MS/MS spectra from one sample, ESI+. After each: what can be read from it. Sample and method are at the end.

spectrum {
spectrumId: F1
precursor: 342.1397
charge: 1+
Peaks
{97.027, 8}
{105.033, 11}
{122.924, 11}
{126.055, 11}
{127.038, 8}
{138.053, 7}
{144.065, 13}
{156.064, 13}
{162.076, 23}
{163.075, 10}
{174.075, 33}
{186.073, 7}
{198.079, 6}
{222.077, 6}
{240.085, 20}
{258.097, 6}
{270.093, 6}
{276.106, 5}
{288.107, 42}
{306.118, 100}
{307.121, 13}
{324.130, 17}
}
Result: Likely formula C12H23NO10 ([M+H]+, ion C12H24NO10+). Eluted at 0.2 min.
Assigned peaks: 97.027 C5H5O2+ | 105.033 C7H5O+ | 126.055 C6H8NO2+ | 127.038 C6H7O3+ | 138.053 C7H8NO2+ | 144.065 C6H10NO3+ | 156.064 C7H10NO3+ | 162.076 C6H12NO4+ | 163.075 C10H11O2+ | 174.075 C7H12NO4+ | 222.077 C11H12NO4+ | 240.085 C11H14NO5+ | 258.097 C11H16NO6+ (CH8O4 lost) | 276.106 C11H18NO7+ (CH6O3 lost) | 288.107 C12H18NO7+ (3 H2O lost) | 306.118 C12H20NO8+ (2 H2O lost) | 324.130 C12H22NO9+ (H2O lost)

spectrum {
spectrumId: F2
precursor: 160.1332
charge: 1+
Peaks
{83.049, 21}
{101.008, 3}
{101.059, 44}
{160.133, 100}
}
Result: Ion formula C8H18NO2+; adduct and structure open. Eluted at 0.3 min.
Assigned peaks: 83.049 C5H7O+ (C3H11NO lost) | 101.059 C5H9O2+ (C3H9N lost) | 160.133 C8H18NO2+ precursor

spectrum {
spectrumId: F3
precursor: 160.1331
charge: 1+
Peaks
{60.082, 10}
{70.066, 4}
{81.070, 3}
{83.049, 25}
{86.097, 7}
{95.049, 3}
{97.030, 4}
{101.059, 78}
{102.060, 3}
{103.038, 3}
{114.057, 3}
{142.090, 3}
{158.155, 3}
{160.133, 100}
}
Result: Ion formula C8H18NO2+; adduct and structure open. Eluted at 0.3 min.
Assigned peaks: 60.082 C3H10N+ | 70.066 C4H8N+ (C4H10O2 lost) | 83.049 C5H7O+ (C3H11NO lost) | 86.097 C5H12N+ (C3H6O2 lost) | 101.059 C5H9O2+ (C3H9N lost) | 160.133 C8H18NO2+ precursor

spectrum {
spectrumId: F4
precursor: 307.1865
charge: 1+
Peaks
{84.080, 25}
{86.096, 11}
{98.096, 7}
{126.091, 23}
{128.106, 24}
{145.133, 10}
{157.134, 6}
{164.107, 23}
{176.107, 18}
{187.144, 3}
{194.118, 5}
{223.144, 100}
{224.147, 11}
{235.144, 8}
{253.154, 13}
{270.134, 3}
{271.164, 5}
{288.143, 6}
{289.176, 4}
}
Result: Likely formula C13H26N2O6 ([M+H]+, ion C13H27N2O6+). Class: Organooxygen compounds. Eluted at 0.3 min.
Assigned peaks: 84.080 C5H10N+ | 86.096 C5H12N+ | 98.096 C6H12N+ | 126.091 C7H12NO+ | 128.106 C7H14NO+ | 145.133 C7H17N2O+ | 157.134 C8H17N2O+ | 164.107 C10H14NO+ | 176.107 C11H14NO+ | 194.118 C11H16NO2+ | 223.144 C12H19N2O2+ (CH8O4 lost) | 235.144 C13H19N2O2+ (H8O4 lost) | 253.154 C13H21N2O3+ (3 H2O lost) | 271.164 C13H23N2O4+ (2 H2O lost) | 289.176 C13H25N2O5+ (H2O lost)
Ranked candidates for C13H26N2O6 [M+H]+: CC(=O)NCCCCCNCC(=O)C(O)C(O)C(O)CO (in silico), p=0.18 | CC(=O)NCCCCCNCC1(O)OC(CO)C(O)C1O (in silico), p=0.03 | none of these, p=0.79

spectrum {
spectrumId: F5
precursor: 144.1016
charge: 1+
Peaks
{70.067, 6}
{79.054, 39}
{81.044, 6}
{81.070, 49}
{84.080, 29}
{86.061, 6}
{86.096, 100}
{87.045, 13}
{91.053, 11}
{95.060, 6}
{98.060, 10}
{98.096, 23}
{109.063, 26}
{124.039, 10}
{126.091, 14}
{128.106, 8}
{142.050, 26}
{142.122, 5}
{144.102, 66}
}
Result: Ion formula C7H14NO2+; adduct and structure open. Eluted at 0.3 min.
Assigned peaks: 70.067 C4H8N+ (C3H6O2 lost) | 79.054 C6H7+ (CH7NO2 lost) | 81.070 C6H9+ (CH5NO2 lost) | 84.080 C5H10N+ (C2H4O2 lost) | 86.061 C4H8NO+ (C3H6O lost) | 86.096 C5H12N+ (C2H2O2 lost) | 87.045 C4H7O2+ (C3H7N lost) | 91.053 C7H7+ (2 H2O + NH3 lost) | 98.060 C5H8NO+ (C2H6O lost) | 98.096 C6H12N+ (CH2O2 lost) | 109.063 C7H9O+ (H2O + NH3 lost) | 126.091 C7H12NO+ (H2O lost) | 144.102 C7H14NO2+ precursor

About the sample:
Source: Homo sapiens
Instrument: impact
Preparation in this study: C18 reversed-phase UHPLC on a Bruker Maxis Impact, positive polarity LC-MS/MS. Solvent blanks, standard mixes and swab blanks run alongside samples.
Method: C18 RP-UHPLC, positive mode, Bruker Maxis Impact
Material: Stool
Study: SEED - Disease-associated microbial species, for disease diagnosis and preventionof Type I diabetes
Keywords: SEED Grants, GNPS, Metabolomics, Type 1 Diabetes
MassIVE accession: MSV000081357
